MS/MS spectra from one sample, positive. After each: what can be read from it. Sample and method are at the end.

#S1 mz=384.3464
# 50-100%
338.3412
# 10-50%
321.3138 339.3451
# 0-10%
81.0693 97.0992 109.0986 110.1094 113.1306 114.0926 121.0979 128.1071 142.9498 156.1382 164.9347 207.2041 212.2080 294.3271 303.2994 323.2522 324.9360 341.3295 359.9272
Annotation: Ion formula C23H46NO3+; adduct and structure open. Class: Carboxylic acids and derivatives. tR 458 s.
Fragment ions: 338.3412 C22H44NO+ | 321.3138 C22H41O+ | 128.1071 C7H14NO+

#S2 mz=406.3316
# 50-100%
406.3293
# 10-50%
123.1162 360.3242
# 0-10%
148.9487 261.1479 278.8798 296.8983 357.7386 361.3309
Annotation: Ion formula C23H45NNaO3+; adduct and structure open. This ion alone may not settle the call. tR 459 s.
Fragment ions: 406.3293 precursor | 360.3242 C22H43NNaO+ | 123.1162 C9H15+

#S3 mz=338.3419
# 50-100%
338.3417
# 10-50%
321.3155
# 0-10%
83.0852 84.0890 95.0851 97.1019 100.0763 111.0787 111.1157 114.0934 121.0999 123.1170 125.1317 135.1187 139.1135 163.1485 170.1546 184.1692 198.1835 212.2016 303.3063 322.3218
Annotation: C22H44NO+; most likely C22H43NO as [M+H]+. No structure assigned. Class: Fatty Acyls. tR 499 s.
Fragment ions: 338.3417 precursor | 321.3155 C22H41O+ | 212.2016 C13H26NO+ | 184.1692 C11H22NO+ | 170.1546 C10H20NO+ | 163.1485 C12H19+ | 125.1317 C9H17+ | 123.1170 C9H15+ | 100.0763 C5H10NO+ | 97.1019 C7H13+ | 95.0851 C7H11+ | 83.0852 C6H11+

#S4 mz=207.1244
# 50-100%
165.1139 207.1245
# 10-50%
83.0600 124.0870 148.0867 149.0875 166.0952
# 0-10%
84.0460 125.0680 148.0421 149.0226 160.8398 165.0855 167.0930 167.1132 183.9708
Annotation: Ion formula C10H15N4O+; adduct and structure open. tR 538 s.
Fragment ions: 207.1245 precursor | 167.0930 C7H11N4O+ | 165.1139 C8H13N4+ | 148.0867 C8H10N3+ | 124.0870 C6H10N3+ | 83.0600 C4H7N2+

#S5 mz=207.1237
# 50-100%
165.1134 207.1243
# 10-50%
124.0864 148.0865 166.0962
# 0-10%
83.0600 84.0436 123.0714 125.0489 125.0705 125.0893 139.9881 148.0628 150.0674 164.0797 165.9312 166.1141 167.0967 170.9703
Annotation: C10H15N4O+; most likely C10H14N4O as [M+H]+. No structure assigned. tR 567 s.
Fragment ions: 207.1243 precursor | 165.1134 C8H13N4+ | 148.0865 C8H10N3+ | 124.0864 C6H10N3+ | 84.0436 C4H6NO+ | 83.0600 C4H7N2+

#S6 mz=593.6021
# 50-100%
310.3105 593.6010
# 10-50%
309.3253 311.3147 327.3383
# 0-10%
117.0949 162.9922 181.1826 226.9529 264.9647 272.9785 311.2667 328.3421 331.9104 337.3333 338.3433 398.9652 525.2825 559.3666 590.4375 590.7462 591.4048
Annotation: Unknown. tR 652 s.

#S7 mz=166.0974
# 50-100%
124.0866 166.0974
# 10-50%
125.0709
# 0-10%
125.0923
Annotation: C8H12N3O+; most likely C8H11N3O as [M+H]+. No structure assigned. Class: Organonitrogen compounds. tR 661 s.
Possible structures for C8H11N3O [M+H]+ (probability): N-(4,6-dimethylpyrimidin-2-yl)acetamide, CC(=O)Nc1nc(C)cc(C)n1, p=0.05 | N-(2,5-dimethylpyrimidin-4-yl)acetamide, CC(=O)Nc1nc(C)ncc1C (in silico), p=0.05 | other, p=0.90
Fragment ions: 166.0974 precursor | 125.0709 C6H9N2O+ | 124.0866 C6H10N3+

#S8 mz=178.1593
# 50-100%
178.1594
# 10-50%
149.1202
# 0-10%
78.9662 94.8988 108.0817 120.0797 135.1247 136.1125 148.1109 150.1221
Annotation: C12H20N+; most likely C12H19N as [M+H]+. No structure assigned. tR 663 s.
Fragment ions: 178.1594 precursor | 149.1202 C10H15N+• | 148.1109 C10H14N+ | 136.1125 C9H14N+

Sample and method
MS platform: maXis
Run type: blank
Project: Danone fermentation study
Tags: fecal, fermentation, fermented foods
